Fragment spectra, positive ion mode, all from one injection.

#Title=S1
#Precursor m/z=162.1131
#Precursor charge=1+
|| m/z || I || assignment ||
|| 57.0333 || 6 || C3H5O+ (C4H11NO2 lost) ||
|| 60.0811 || 55 || C3H10N+ (C4H6O3 lost) ||
|| 85.0293 || 16 || C4H5O2+ (C3H11NO lost) ||
|| 102.0920 || 28 || C5H12NO+ (C2H4O2 lost) ||
|| 103.0394 || 77 || C4H7O3+ (C3H9N lost) ||
|| 162.1131 || 100 || C7H16NO3+ precursor ||
Assignment: Ion formula C7H16NO3+; adduct and structure open. (p = 1.00). RT = 1.3 min

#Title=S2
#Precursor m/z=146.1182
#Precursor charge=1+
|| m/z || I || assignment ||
|| 60.0807 || 52 || C3H10N+ (C4H6O2 lost) ||
|| 84.0426 || 4 ||  ||
|| 87.0442 || 100 || C4H7O2+ (C3H9N lost) ||
|| 146.1178 || 61 || C7H16NO2+ precursor ||
Assignment: Ion formula C7H16NO2+; adduct and structure open. (p = 1.00). RT = 1.4 min

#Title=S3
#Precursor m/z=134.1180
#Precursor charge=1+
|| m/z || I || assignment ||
|| 56.0495 || 11 || C3H6N+ (C3H10O2 lost) ||
|| 58.0653 || 17 || C3H8N+ (C3H8O2 lost) ||
|| 59.0498 || 22 || C3H7O+ (C3H9NO lost) ||
|| 74.0225 || 11 ||  ||
|| 81.0698 || 11 || C6H9+ (2 H2O + NH3 lost) ||
|| 88.0410 || 4 ||  ||
|| 92.0618 || 4 ||  ||
|| 98.0966 || 100 || C6H12N+ (2 H2O lost) ||
|| 116.1058 || 26 ||  ||
|| 134.1167 || 18 || C6H16NO2+ precursor ||
Assignment: Ion formula C6H16NO2+; adduct and structure open. Class: Organooxygen compounds. (p = 1.00). RT = 1.5 min

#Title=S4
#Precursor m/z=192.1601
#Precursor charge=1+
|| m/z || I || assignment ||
|| 55.9331 || 5 ||  ||
|| 59.0485 || 9 || C3H7O+ (C6H15NO2 lost) ||
|| 98.0960 || 48 || C6H12N+ (C3H10O3 lost) ||
|| 114.0938 || 5 ||  ||
|| 116.1084 || 21 || C6H14NO+ (C3H8O2 lost) ||
|| 132.9898 || 5 ||  ||
|| 138.1281 || 8 || C9H16N+ (3 H2O lost) ||
|| 156.1382 || 27 || C9H18NO+ (2 H2O lost) ||
|| 174.1490 || 100 || C9H20NO2+ (H2O lost) ||
|| 192.1580 || 59 || C9H22NO3+ precursor ||
Assignment: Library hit: Triisopropanolamine; C9H21NO3; [M+H]+; CC(O)CN(CC(C)O)CC(C)O. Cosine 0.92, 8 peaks. RT = 1.7 min

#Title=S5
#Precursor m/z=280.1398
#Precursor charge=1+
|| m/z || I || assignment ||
|| 72.0807 || 28 || C4H10N+ ||
|| 84.0798 || 11 ||  ||
|| 97.0292 || 11 || C5H5O2+ (C6H17NO5 lost) ||
|| 118.0863 || 11 || C5H12NO2+ (C6H10O5 lost) ||
|| 130.0862 || 18 || C6H12NO2+ (C5H10O5 lost) ||
|| 164.9285 || 12 ||  ||
|| 216.1233 || 100 || C10H18NO4+ (CH2O2 + H2O lost) ||
|| 234.1362 || 13 ||  ||
|| 244.1183 || 49 || C11H18NO5+ (2 H2O lost) ||
|| 262.1293 || 79 || C11H20NO6+ (H2O lost) ||
Assignment: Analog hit: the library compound | CC(C)(C)C(N)C(=O)OCC(=O)C(O)C(O)C(O)CO | [M+H]+ | delta -14.0157 | -CH2. That gives C11H21NO7 ([M+H]+). The scaffold is a hypothesis. RT = 1.9 min

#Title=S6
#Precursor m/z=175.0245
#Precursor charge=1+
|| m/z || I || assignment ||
|| 56.9648 || 7 ||  ||
|| 68.9974 || 75 || C3HO2+ (C3H6O4 lost) ||
|| 84.9605 || 17 ||  ||
|| 87.0080 || 11 || C3H3O3+ (C3H4O3 lost) ||
|| 111.0083 || 100 || C5H3O3+ (CH2O2 + H2O lost) ||
|| 115.0012 || 15 ||  ||
|| 128.9852 || 8 ||  ||
|| 129.0186 || 17 || C5H5O4+ (CH2O2 lost) ||
|| 139.0030 || 82 ||  ||
|| 142.9485 || 9 ||  ||
Assignment: Ion formula C6H7O6+; adduct and structure open. Class: Carboxylic acids and derivatives. (p = 1.00). RT = 2.3 min.
Candidates, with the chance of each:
Citric acid, O=C(O)CC(O)(CC(=O)O)C(=O)O as [M+H-H2O]+: 0.30
Aconitic acid, O=C(O)C=C(CC(=O)O)C(=O)O as [M+H]+: 0.11
3,4-dihydroxyhexa-2,4-dienedioic acid, O=C(O)C=C(O)C(O)=CC(=O)O as [M+H]+: 0.05
not listed: 0.54

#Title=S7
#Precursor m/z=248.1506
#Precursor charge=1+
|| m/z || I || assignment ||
|| 60.0817 || 18 || C3H10N+ (C8H12O5 lost) ||
|| 69.0330 || 6 || C4H5O+ (C7H17NO4 lost) ||
|| 80.9480 || 13 ||  ||
|| 85.0289 || 100 || C4H5O2+ (C7H17NO3 lost) ||
|| 103.0398 || 20 || C4H7O3+ (C7H15NO2 lost) ||
|| 115.0428 || 6 ||  ||
|| 122.9743 || 6 ||  ||
|| 124.9923 || 11 ||  ||
|| 145.0468 || 6 ||  ||
|| 248.1489 || 45 || C11H22NO5+ precursor ||
Assignment: Level 3: CAR 4:0;O | C11H21NO5 | [M+H]+. RT = 2.3 min

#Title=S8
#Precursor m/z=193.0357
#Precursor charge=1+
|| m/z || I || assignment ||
|| 61.0286 || 8 ||  ||
|| 68.9969 || 45 || C3HO2+ (C3H8O5 lost) ||
|| 84.9587 || 7 ||  ||
|| 87.0093 || 24 ||  ||
|| 102.9876 || 3 ||  ||
|| 111.0076 || 67 || C5H3O3+ (CH6O4 lost) ||
|| 115.0037 || 16 || C4H3O4+ (C2H6O3 lost) ||
|| 129.0180 || 64 || C5H5O4+ (CH2O2 + H2O lost) ||
|| 139.0029 || 100 ||  ||
|| 140.1188 || 4 ||  ||
Assignment: [M+H]+, C6H8O7, O=C(O)CC(O)(CC(=O)O)C(=O)O, Citric acid [level 2]. Compound class: Carboxylic acids and derivatives. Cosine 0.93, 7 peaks. RT = 2.4 min

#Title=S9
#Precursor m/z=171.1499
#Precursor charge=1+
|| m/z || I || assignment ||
|| 55.0545 || 14 || C4H7+ (C5H12N2O lost) ||
|| 58.0657 || 100 || C3H8N+ (C6H11NO lost) ||
|| 72.0822 || 9 ||  ||
|| 82.0663 || 5 || C5H8N+ (C4H11NO lost) ||
|| 96.0812 || 16 || C6H10N+ (C3H9NO lost) ||
|| 115.0854 || 4 ||  ||
|| 122.0952 || 4 ||  ||
|| 153.1388 || 5 || C9H17N2+ (H2O lost) ||
|| 154.1230 || 27 || C9H16NO+ (NH3 lost) ||
|| 171.1498 || 51 || C9H19N2O+ precursor ||
Assignment: Likely formula C9H18N2O ([M+H]+, ion C9H19N2O+). (p = 0.97). RT = 2.5 min.
Candidates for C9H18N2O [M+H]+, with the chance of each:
CC1(C)CC(=NO)CC(C)(C)N1: 0.38
not listed: 0.62

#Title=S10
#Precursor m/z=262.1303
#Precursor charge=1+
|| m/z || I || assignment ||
|| 60.0817 || 58 || C3H10N+ ||
|| 85.0284 || 100 || C4H5O2+ (C7H15NO4 lost) ||
|| 103.0407 || 30 ||  ||
|| 110.0593 || 20 || C6H8NO+ (C5H12O5 lost) ||
|| 128.0240 || 38 ||  ||
|| 164.9286 || 43 ||  ||
|| 172.0140 || 20 ||  ||
|| 182.0427 || 23 ||  ||
|| 198.9806 || 51 ||  ||
|| 262.1277 || 58 || C11H20NO6+ precursor ||
Assignment: Level 3: CAR 4:1;O2 | C11H19NO6 | [M+H]+. RT = 2.5 min

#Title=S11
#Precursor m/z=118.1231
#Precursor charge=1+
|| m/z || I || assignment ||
|| 56.0514 || 4 ||  ||
|| 58.0641 || 15 ||  ||
|| 59.0726 || 21 ||  ||
|| 68.9806 || 13 ||  ||
|| 72.0788 || 7 ||  ||
|| 86.0966 || 100 || C5H12N+ (CH4O lost) ||
|| 99.9337 || 3 ||  ||
|| 100.1123 || 9 || C6H14N+ (H2O lost) ||
|| 101.1207 || 11 ||  ||
|| 118.1229 || 25 || C6H16NO+ precursor ||
Assignment: Ion formula C6H16NO+; adduct and structure open. (p = 1.00). RT = 2.5 min.
Candidates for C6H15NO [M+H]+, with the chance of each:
N,N-diethylethanamine oxide, CC[N+]([O-])(CC)CC: 0.11
not listed: 0.89

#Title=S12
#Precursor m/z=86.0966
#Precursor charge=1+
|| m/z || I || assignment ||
|| 56.0488 || 6 || C3H6N+ (C2H6 lost) ||
|| 57.0575 || 13 ||  ||
|| 66.9869 || 11 ||  ||
|| 68.9816 || 10 ||  ||
|| 69.0703 || 43 || C5H9+ (NH3 lost) ||
|| 86.0963 || 100 || C5H12N+ precursor ||
Assignment: Likely formula C5H11N ([M+H]+, ion C5H12N+). (p = 0.93). RT = 2.8 min.
Candidates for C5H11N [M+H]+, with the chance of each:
Piperidine, C1CCNCC1: 0.41
3-methylbutan-1-imine, CC(C)CC=N: 0.08
pent-1-en-2-amine, C=C(N)CCC: 0.07
not listed: 0.44

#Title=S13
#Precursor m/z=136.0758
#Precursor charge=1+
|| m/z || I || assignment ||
|| 55.0161 || 11 ||  ||
|| 65.0387 || 3 ||  ||
|| 85.9656 || 2 ||  ||
|| 89.9568 || 3 ||  ||
|| 91.0539 || 100 || C7H7+ (CH3NO lost) ||
|| 107.0489 || 4 || C7H7O+ (CH3N lost) ||
|| 118.0656 || 10 || C8H8N+ (H2O lost) ||
|| 118.9182 || 16 ||  ||
|| 119.0493 || 60 || C8H7O+ (NH3 lost) ||
|| 136.0750 || 45 || C8H10NO+ precursor ||
Assignment: Ion formula C8H10NO+; adduct and structure open. (p = 1.00). RT = 2.9 min

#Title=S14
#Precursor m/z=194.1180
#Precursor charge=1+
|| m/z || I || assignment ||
|| 58.0654 || 16 || C3H8N+ (C8H8O2 lost) ||
|| 84.9600 || 12 ||  ||
|| 131.9505 || 7 ||  ||
|| 135.0439 || 100 || C8H7O2+ (C3H9N lost) ||
|| 143.9994 || 8 ||  ||
|| 148.9558 || 6 ||  ||
|| 150.0908 || 7 || C9H12NO+ (C2H4O lost) ||
|| 156.9575 || 5 ||  ||
|| 180.9029 || 5 ||  ||
|| 194.1181 || 79 || C11H16NO2+ precursor ||
Assignment: Ion formula C11H16NO2+; adduct and structure open. (p = 1.00). RT = 3.2 min.
Candidates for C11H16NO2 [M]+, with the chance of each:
(4-carboxyphenyl)methyl-trimethylazanium, C[N+](C)(C)Cc1ccc(C(=O)O)cc1: 0.52
(3-carboxyphenyl)methyl-trimethylazanium, C[N+](C)(C)Cc1cccc(C(=O)O)c1: 0.05
not listed: 0.43

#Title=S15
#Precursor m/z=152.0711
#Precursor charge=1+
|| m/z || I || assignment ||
|| 59.0729 || 83 ||  ||
|| 69.0702 || 5 || C5H9+ (C3HNO2 lost) ||
|| 79.0517 || 13 ||  ||
|| 93.0108 || 6 ||  ||
|| 105.0122 || 9 ||  ||
|| 106.0654 || 100 || C7H8N+ (CH2O2 lost) ||
|| 134.0202 || 8 ||  ||
|| 134.0615 || 26 || C8H8NO+ (H2O lost) ||
|| 136.9312 || 11 ||  ||
|| 137.0809 || 6 ||  ||
Assignment: Likely formula C8H9NO2 ([M+H]+, ion C8H10NO2+). (p = 0.96). RT = 3.5 min.
Candidates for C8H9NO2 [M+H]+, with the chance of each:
N-Phenylglycine, O=C(O)CNc1ccccc1: 0.14
2-Amino-3-methylbenzoic acid, Cc1cccc(C(=O)O)c1N: 0.08
Mandelamide, NC(=O)C(O)c1ccccc1: 0.04
Indoline-5,6-diol, Oc1cc2c(cc1O)NCC2: 0.04
not listed: 0.70

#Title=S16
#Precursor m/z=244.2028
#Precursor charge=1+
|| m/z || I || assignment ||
|| 83.0860 || 11 || C6H11+ (C6H15N3O2 lost) ||
|| 100.0765 || 16 || C5H10NO+ (C7H16N2O lost) ||
|| 100.1122 || 100 || C6H14N+ (C6H12N2O2 lost) ||
|| 117.1395 || 8 || C6H17N2+ (C6H9NO2 lost) ||
|| 128.0677 || 9 ||  ||
|| 139.0078 || 6 ||  ||
|| 194.9328 || 7 ||  ||
|| 209.1644 || 24 || C12H21N2O+ (H2O + NH3 lost) ||
|| 227.1777 || 22 || C12H23N2O2+ (NH3 lost) ||
|| 244.2010 || 20 || C12H26N3O2+ precursor ||
Assignment: Likely formula C12H25N3O2 ([M+H]+, ion C12H26N3O2+). (p = 0.94). RT = 3.7 min.
Candidates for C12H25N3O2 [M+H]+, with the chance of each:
N'-(6-aminohexyl)hexanediamide, NCCCCCCNC(=O)CCCCC(N)=O: 0.52
not listed: 0.48

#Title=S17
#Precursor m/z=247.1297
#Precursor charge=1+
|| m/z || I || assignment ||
|| 72.0801 || 100 || C4H10N+ (C6H9NO5 lost) ||
|| 84.9595 || 37 ||  ||
|| 118.0875 || 62 || C5H12NO2+ (C5H7NO3 lost) ||
|| 156.0983 || 20 ||  ||
|| 166.9753 || 13 ||  ||
|| 184.0968 || 32 || C9H14NO3+ (CH5NO2 lost) ||
|| 201.1230 || 15 || C9H17N2O3+ (CH2O2 lost) ||
|| 214.9136 || 12 ||  ||
|| 215.0907 || 33 ||  ||
|| 215.8735 || 15 ||  ||
Assignment: Likely formula C10H18N2O5 ([M+H]+, ion C10H19N2O5+). Class: Carboxylic acids and derivatives. (p = 0.93). RT = 4.1 min.
Candidates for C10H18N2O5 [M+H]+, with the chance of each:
gamma-glutamylvaline, CC(C)C(NC(=O)CCC(N)C(=O)O)C(=O)O: 0.31
2-amino-5-[[(1S)-1-carboxybutyl]amino]-5-oxopentanoic acid, CCCC(NC(=O)CCC(N)C(=O)O)C(=O)O: 0.26
not listed: 0.43

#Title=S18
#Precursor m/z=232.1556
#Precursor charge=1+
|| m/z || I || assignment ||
|| 60.0803 || 13 || C3H10N+ (C8H12O4 lost) ||
|| 71.0500 || 2 || C4H7O+ (C7H15NO3 lost) ||
|| 85.0287 || 100 || C4H5O2+ (C7H17NO2 lost) ||
|| 122.9500 || 4 ||  ||
|| 144.0999 || 3 ||  ||
|| 173.0813 || 30 || C8H13O4+ (C3H9N lost) ||
|| 195.9470 || 3 ||  ||
|| 196.8596 || 3 ||  ||
|| 232.1547 || 26 || C11H22NO4+ precursor ||
Assignment: CAR 4:0, C11H22NO4, [M]+ (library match). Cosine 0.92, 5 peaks. RT = 4.1 min

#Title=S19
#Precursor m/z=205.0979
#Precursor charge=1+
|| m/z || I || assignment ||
|| 115.0524 || 6 ||  ||
|| 118.0660 || 11 || C8H8N+ (C3H5NO2 lost) ||
|| 132.0812 || 22 || C9H10N+ (C2H3NO2 lost) ||
|| 144.0816 || 28 || C10H10N+ (CH3NO2 lost) ||
|| 146.0607 || 100 || C9H8NO+ (C2H5NO lost) ||
|| 154.9783 || 14 ||  ||
|| 159.0912 || 11 || C10H11N2+ (CH2O2 lost) ||
|| 168.9888 || 6 ||  ||
|| 170.0613 || 7 || C11H8NO+ (H2O + NH3 lost) ||
|| 188.0718 || 85 || C11H10NO2+ (NH3 lost) ||
Assignment: Neutral formula C11H12N2O2 ([M+H]+); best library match Tryptophan, SMILES NC(Cc1c[nH]c2ccccc12)C(=O)O. Could also be O=C(O)CNCc1c[nH]c2ccccc12. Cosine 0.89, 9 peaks. RT = 5.5 min

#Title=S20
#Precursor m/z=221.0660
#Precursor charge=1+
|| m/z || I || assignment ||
|| 68.9973 || 19 || C3HO2+ (C5H12O5 lost) ||
|| 84.9571 || 12 ||  ||
|| 87.0076 || 6 || C3H3O3+ (C5H10O4 lost) ||
|| 111.0075 || 14 || C5H3O3+ (C3H10O4 lost) ||
|| 115.0410 || 19 ||  ||
|| 129.0177 || 43 || C5H5O4+ (C3H8O3 lost) ||
|| 139.0024 || 100 ||  ||
|| 154.0077 || 6 ||  ||
|| 157.0128 || 15 || C6H5O5+ (C2H8O2 lost) ||
|| 157.0500 || 37 || C7H9O4+ (CH2O2 + H2O lost) ||
Assignment: Likely formula C8H12O7 ([M+H]+, ion C8H13O7+). Class: Carboxylic acids and derivatives. (p = 0.95). RT = 5.6 min.
Candidates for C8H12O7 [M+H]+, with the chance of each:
2-(2-ethoxy-2-oxoethyl)-2-hydroxybutanedioic acid, CCOC(=O)CC(O)(CC(=O)O)C(=O)O: 0.40
Citronensauredimethylester, COC(=O)CC(O)(CC(=O)OC)C(=O)O: 0.04
3-ethoxycarbonyl-3-hydroxypentanedioic acid, CCOC(=O)C(O)(CC(=O)O)CC(=O)O: 0.03
not listed: 0.53

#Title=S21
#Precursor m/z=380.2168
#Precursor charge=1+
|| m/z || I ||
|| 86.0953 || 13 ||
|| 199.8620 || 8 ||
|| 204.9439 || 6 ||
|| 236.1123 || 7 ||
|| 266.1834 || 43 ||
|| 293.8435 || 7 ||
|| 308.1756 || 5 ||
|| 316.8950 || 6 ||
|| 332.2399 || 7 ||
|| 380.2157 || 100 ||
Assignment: No confident match or formula. RT = 7.5 min

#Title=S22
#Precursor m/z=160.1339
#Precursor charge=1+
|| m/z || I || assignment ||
|| 51.9404 || 13 ||  ||
|| 55.0545 || 44 || C4H7+ (C4H11NO2 lost) ||
|| 59.0468 || 16 ||  ||
|| 68.9812 || 13 ||  ||
|| 97.1006 || 15 || C7H13+ (CH5NO2 lost) ||
|| 97.9450 || 14 ||  ||
|| 101.0618 || 12 ||  ||
|| 114.1286 || 100 || C7H16N+ (CH2O2 lost) ||
|| 114.9615 || 13 ||  ||
|| 127.9564 || 12 ||  ||
Assignment: Ion formula C8H18NO2+; adduct and structure open. Class: Carboxylic acids and derivatives. (p = 1.00). RT = 8.0 min

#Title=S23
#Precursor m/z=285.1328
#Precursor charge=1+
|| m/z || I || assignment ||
|| 83.0495 || 6 || C5H7O+ ||
|| 105.0660 || 5 ||  ||
|| 111.0449 || 10 || C6H7O2+ (C8H14O4 lost) ||
|| 121.0663 || 25 || C8H9O+ (C6H12O5 lost) ||
|| 129.0551 || 38 || C6H9O3+ (C8H12O3 lost) ||
|| 147.0659 || 27 || C6H11O4+ (C8H10O2 lost) ||
|| 165.0765 || 87 || C6H13O5+ (C8H8O lost) ||
|| 261.8967 || 5 ||  ||
|| 266.9679 || 6 ||  ||
|| 285.1344 || 100 || C14H21O6+ precursor ||
Assignment: Likely formula C14H20O6 ([M+H]+, ion C14H21O6+). (p = 0.93). RT = 8.5 min

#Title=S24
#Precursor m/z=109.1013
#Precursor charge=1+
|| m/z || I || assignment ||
|| 55.0547 || 19 || C4H7+ (C4H6 lost) ||
|| 67.0545 || 100 || C5H7+ (C3H6 lost) ||
|| 69.0695 || 6 || C5H9+ (C3H4 lost) ||
|| 76.9284 || 6 ||  ||
|| 76.9979 || 11 ||  ||
|| 79.0125 || 4 ||  ||
|| 79.0547 || 8 || C6H7+ (C2H6 lost) ||
|| 80.0615 || 5 ||  ||
|| 81.0698 || 28 || C6H9+ (C2H4 lost) ||
|| 109.1011 || 42 || C8H13+ precursor ||
Assignment: Ion formula C8H13+; adduct and structure open. (p = 1.00). RT = 9.5 min

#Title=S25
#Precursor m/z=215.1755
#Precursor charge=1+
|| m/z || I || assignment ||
|| 67.0540 || 12 || C5H7+ (C6H16N2O2 lost) ||
|| 71.0849 || 27 || C5H11+ (C6H12N2O2 lost) ||
|| 73.0442 || 8 ||  ||
|| 88.1125 || 10 || C5H14N+ (C6H9NO2 lost) ||
|| 136.9309 || 12 ||  ||
|| 138.9726 || 9 ||  ||
|| 141.0202 || 9 ||  ||
|| 153.9091 || 7 ||  ||
|| 170.1554 || 100 || C10H20NO+ (CH3NO lost) ||
|| 198.1485 || 41 || C11H20NO2+ (NH3 lost) ||
Assignment: Likely formula C11H22N2O2 ([M+H]+, ion C11H23N2O2+). Class: Fatty Acyls. (p = 0.91). RT = 9.5 min.
Candidates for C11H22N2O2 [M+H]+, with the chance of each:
N'-pentylhexanediamide, CCCCCNC(=O)CCCCC(N)=O: 0.38
CCC(C)CNC(=O)CCCCC(N)=O (in silico): 0.07
N'-(3-methylbutyl)hexanediamide, CC(C)CCNC(=O)CCCCC(N)=O: 0.04
not listed: 0.51

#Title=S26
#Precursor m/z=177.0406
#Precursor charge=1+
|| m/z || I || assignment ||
|| 83.0124 || 5 || C4H3O2+ (C2H6O4 lost) ||
|| 84.9601 || 76 ||  ||
|| 98.9570 || 6 ||  ||
|| 101.0230 || 61 || C4H5O3+ (C2H4O3 lost) ||
|| 106.0374 || 5 ||  ||
|| 119.0076 || 10 ||  ||
|| 127.0040 || 5 || C5H3O4+ (CH6O2 lost) ||
|| 131.0021 || 6 ||  ||
|| 145.0135 || 100 || C5H5O5+ (CH4O lost) ||
|| 173.0207 || 12 ||  ||
Assignment: Likely formula C6H8O6 ([M+H]+, ion C6H9O6+). (p = 0.96). RT = 9.6 min.
Candidates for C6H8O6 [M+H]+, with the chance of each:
2-methoxycarbonyloxyethenyl methyl carbonate, COC(=O)OC=COC(=O)OC: 0.28
3-methoxy-2-methoxycarbonyl-3-oxopropanoic acid, COC(=O)C(C(=O)O)C(=O)OC (in silico): 0.07
not listed: 0.65

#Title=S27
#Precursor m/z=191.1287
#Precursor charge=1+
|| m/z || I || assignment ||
|| 57.0342 || 8 || C3H5O+ (C6H14O3 lost) ||
|| 73.0644 || 100 || C4H9O+ (C5H10O3 lost) ||
|| 81.9496 || 5 ||  ||
|| 84.9596 || 12 ||  ||
|| 87.0542 || 6 ||  ||
|| 101.0605 || 99 || C5H9O2+ (C4H10O2 lost) ||
|| 111.0114 || 6 ||  ||
|| 128.9434 || 5 ||  ||
|| 159.0057 || 7 ||  ||
|| 162.9919 || 4 ||  ||
Assignment: Likely formula C9H18O4 ([M+H]+, ion C9H19O4+). (p = 0.95). RT = 9.9 min.
Candidates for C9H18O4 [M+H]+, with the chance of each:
1-(1-methoxypropan-2-yloxy)propan-2-yl acetate, COCC(C)OCC(C)OC(C)=O: 0.43
2-(1-methoxypropan-2-yloxy)propyl acetate, COCC(C)OC(C)COC(C)=O: 0.06
2-(2-methoxypropoxy)propyl acetate, COC(C)COC(C)COC(C)=O: 0.04
not listed: 0.47

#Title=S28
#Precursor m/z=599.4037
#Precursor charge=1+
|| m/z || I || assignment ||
|| 210.1488 || 28 || C12H20NO2+ ||
|| 228.1607 || 29 || C12H22NO3+ ||
|| 337.2116 || 26 ||  ||
|| 354.2432 || 14 || C20H34O5+• ||
|| 355.2238 || 39 || C18H31N2O5+ ||
|| 453.3452 || 12 || C24H45N4O4+ (C6H10O4 lost) ||
|| 454.3294 || 12 || C24H44N3O5+ (C6H11NO3 lost) ||
|| 563.3830 || 12 || C30H51N4O6+ (2 H2O lost) ||
|| 581.3938 || 70 || C30H53N4O7+ (H2O lost) ||
|| 599.4028 || 100 || C30H55N4O8+ precursor ||
Assignment: Likely formula C30H54N4O8 ([M+H]+, ion C30H55N4O8+). (p = 0.95). RT = 10.5 min.
Candidates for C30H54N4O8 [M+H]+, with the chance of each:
O=C(O)CCCCC(=O)NCCCCCCNC(=O)CCCCC(=O)NCCCCCCNC(=O)CCCCC(=O)O (in silico): 0.13
O=C(O)CCCCCNC(=O)CCCCCNC(=O)CCCCCNC(=O)CCCCCNC(=O)CCCCC(=O)O: 0.05
O=C(O)CCCCCNC(=O)CCCCCNC(=O)CCCCC(=O)NCCCCCC(=O)NCCCCCC(=O)O: 0.03
not listed: 0.79

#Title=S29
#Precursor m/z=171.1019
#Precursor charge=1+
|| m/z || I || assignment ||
|| 55.0164 || 16 ||  ||
|| 55.0542 || 100 || C4H7+ (C5H8O3 lost) ||
|| 74.9325 || 15 ||  ||
|| 79.0533 || 16 || C6H7+ (C3H8O3 lost) ||
|| 83.0865 || 24 || C6H11+ (C3H4O3 lost) ||
|| 97.1010 || 25 || C7H13+ (C2H2O3 lost) ||
|| 102.0307 || 9 ||  ||
|| 121.0048 || 36 ||  ||
|| 125.0958 || 13 || C8H13O+ (CH2O2 lost) ||
|| 135.0213 || 18 ||  ||
Assignment: Ion formula C9H15O3+; adduct and structure open. (p = 0.99). RT = 10.6 min.
Candidates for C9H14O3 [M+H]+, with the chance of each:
3,3,4,4-tetramethyloxane-2,6-dione, CC1(C)CC(=O)OC(=O)C1(C)C: 0.05
3-methyl-3-propyloxane-2,6-dione, CCCC1(C)CCC(=O)OC1=O: 0.05
3-(2-methylpropyl)oxane-2,6-dione, CC(C)CC1CCC(=O)OC1=O: 0.05
3-butyloxane-2,6-dione, CCCCC1CCC(=O)OC1=O: 0.03
3,3-diethyloxane-2,6-dione, CCC1(CC)CCC(=O)OC1=O: 0.03
not listed: 0.79

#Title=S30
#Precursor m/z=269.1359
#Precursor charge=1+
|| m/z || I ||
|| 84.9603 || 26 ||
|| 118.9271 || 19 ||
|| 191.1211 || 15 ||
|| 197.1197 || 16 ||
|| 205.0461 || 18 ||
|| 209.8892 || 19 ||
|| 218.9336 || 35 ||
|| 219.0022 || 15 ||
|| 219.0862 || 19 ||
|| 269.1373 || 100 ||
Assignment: Unknown. RT = 10.8 min

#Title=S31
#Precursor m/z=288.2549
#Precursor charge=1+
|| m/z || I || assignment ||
|| 57.0692 || 17 || C4H9+ ||
|| 69.0345 || 7 || C4H5O+ ||
|| 85.0292 || 33 || C4H5O2+ ||
|| 85.0988 || 6 ||  ||
|| 113.0961 || 11 || C7H13O+ (C9H21NO2 lost) ||
|| 172.1534 || 9 ||  ||
|| 183.1738 || 18 || C12H23O+ (C4H11NO2 lost) ||
|| 266.8434 || 10 ||  ||
|| 270.2436 || 11 || C16H32NO2+ (H2O lost) ||
|| 288.2553 || 100 || C16H34NO3+ precursor ||
Assignment: Ion formula C16H34NO3+; adduct and structure open. (p = 0.98). RT = 10.9 min

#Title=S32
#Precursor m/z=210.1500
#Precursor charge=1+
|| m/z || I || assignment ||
|| 55.0542 || 49 || C4H7+ (C8H13NO2 lost) ||
|| 83.0495 || 17 || C5H7O+ (C7H13NO lost) ||
|| 94.0645 || 11 || C6H8N+ (C6H12O2 lost) ||
|| 100.0719 || 7 ||  ||
|| 100.1088 || 10 ||  ||
|| 111.0428 || 26 ||  ||
|| 126.0940 || 23 ||  ||
|| 140.0715 || 5 || C7H10NO2+ (C5H10 lost) ||
|| 182.1551 || 100 || C11H20NO+ (CO lost) ||
|| 186.9193 || 12 ||  ||
Assignment: Ion formula C12H20NO2+; adduct and structure open. (p = 0.99). RT = 11.1 min

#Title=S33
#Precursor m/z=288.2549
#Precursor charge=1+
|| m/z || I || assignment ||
|| 57.0707 || 15 || C4H9+ ||
|| 109.0984 || 7 ||  ||
|| 123.1131 || 7 ||  ||
|| 141.1098 || 8 ||  ||
|| 183.1742 || 91 || C12H23O+ (C4H11NO2 lost) ||
|| 201.1254 || 8 ||  ||
|| 210.9848 || 8 ||  ||
|| 239.8248 || 14 ||  ||
|| 271.1311 || 10 ||  ||
|| 288.2534 || 100 || C16H34NO3+ precursor ||
Assignment: Ion formula C16H34NO3+; adduct and structure open. (p = 0.95). RT = 11.5 min

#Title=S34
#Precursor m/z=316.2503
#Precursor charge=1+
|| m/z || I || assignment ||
|| 60.0797 || 16 ||  ||
|| 80.9821 || 6 ||  ||
|| 85.0286 || 100 || C4H5O2+ ||
|| 85.1010 || 6 || C6H13+ ||
|| 155.1431 || 20 || C10H19O+ (C7H15NO3 lost) ||
|| 178.1071 || 6 || C7H16NO4+ (C10H18 lost) ||
|| 252.9664 || 6 ||  ||
|| 257.1765 || 15 || C14H25O4+ (C3H9N lost) ||
|| 280.2471 || 11 ||  ||
|| 316.2517 || 45 || C17H34NO4+ precursor ||
Assignment: Lipid: CAR 10:0 (C17H33NO4, [M+H]+). RT = 12.9 min

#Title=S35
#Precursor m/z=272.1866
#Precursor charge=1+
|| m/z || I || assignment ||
|| 57.0689 || 15 || C4H9+ ||
|| 69.0709 || 7 || C5H9+ ||
|| 70.0664 || 7 ||  ||
|| 83.0849 || 9 || C6H11+ (C8H15NO4 lost) ||
|| 88.0754 || 15 ||  ||
|| 106.0871 || 21 ||  ||
|| 109.1009 || 7 || C8H13+ (C6H13NO4 lost) ||
|| 195.1383 || 100 || C12H19O2+ (C2H7NO2 lost) ||
|| 254.2477 || 6 ||  ||
|| 255.1599 || 33 || C14H23O4+ (NH3 lost) ||
Assignment: Ion formula C14H26NO4+; adduct and structure open. (p = 0.99). RT = 13.0 min

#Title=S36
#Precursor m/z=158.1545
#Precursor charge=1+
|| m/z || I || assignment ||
|| 57.0704 || 28 || C4H9+ (C5H11NO lost) ||
|| 83.0132 || 2 ||  ||
|| 91.0524 || 2 ||  ||
|| 102.0922 || 100 || C5H12NO+ (C4H8 lost) ||
|| 130.1216 || 3 ||  ||
|| 158.1533 || 94 || C9H20NO+ precursor ||
Assignment: Likely formula C9H19NO ([M+H]+, ion C9H20NO+). (p = 0.92). RT = 13.0 min.
Candidates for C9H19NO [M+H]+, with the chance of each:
N,N-dibutylformamide, CCCCN(C=O)CCCC: 0.30
N-tert-butyl-2,2-dimethylpropanamide, CC(C)(C)NC(=O)C(C)(C)C: 0.07
not listed: 0.63

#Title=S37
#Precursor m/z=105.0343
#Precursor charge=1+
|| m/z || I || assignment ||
|| 50.0157 || 4 ||  ||
|| 51.0235 || 13 || C4H3+ (C3H2O lost) ||
|| 72.9356 || 3 ||  ||
|| 72.9833 || 7 ||  ||
|| 77.0387 || 100 || C6H5+ (CO lost) ||
|| 82.9600 || 3 ||  ||
|| 105.0330 || 24 || C7H5O+ precursor ||
Assignment: Ion formula C7H5O+; adduct and structure open. (p = 0.99). RT = 13.1 min

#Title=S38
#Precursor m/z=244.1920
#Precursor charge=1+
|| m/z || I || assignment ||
|| 69.0709 || 18 || C5H9+ (C8H17NO3 lost) ||
|| 81.0693 || 46 || C6H9+ (C7H17NO3 lost) ||
|| 83.0870 || 39 ||  ||
|| 110.0962 || 21 || C7H12N+ (C6H14O3 lost) ||
|| 163.1483 || 70 || C12H19+ (CH7NO3 lost) ||
|| 180.1753 || 80 || C12H22N+ (CH2O2 + H2O lost) ||
|| 181.1601 || 42 || C12H21O+ (CH5NO2 lost) ||
|| 198.1866 || 24 || C12H24NO+ (CH2O2 lost) ||
|| 208.1711 || 100 || C13H22NO+ (2 H2O lost) ||
|| 226.1806 || 70 || C13H24NO2+ (H2O lost) ||
Assignment: Likely formula C13H25NO3 ([M+H]+, ion C13H26NO3+). Class: Fatty Acyls. (p = 0.95). RT = 13.2 min.
Candidates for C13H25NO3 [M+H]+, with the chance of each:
13-amino-13-oxotridecanoic acid, NC(=O)CCCCCCCCCCCC(=O)O (in silico): 0.21
not listed: 0.79

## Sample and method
Organism: Mus musculus
Acquired on: 6545 Q-TOF LC/MS
Preparation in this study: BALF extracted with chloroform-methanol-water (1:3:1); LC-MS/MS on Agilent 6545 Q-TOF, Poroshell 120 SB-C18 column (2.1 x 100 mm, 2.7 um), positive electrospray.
Latitude and longitude as deposited: 40.00 N, 83.02 W
Treatment: sham
Extract: chloroform-methanol-water (1:3:1)
Health: ARDS (acute respiratory distress syndrome)
Material: bronchoalveolar lavage fluid
Dataset: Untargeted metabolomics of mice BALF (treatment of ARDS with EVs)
Tags: BALF, Mouse, ARDS, Lung inflammation, Extracellular vesicles
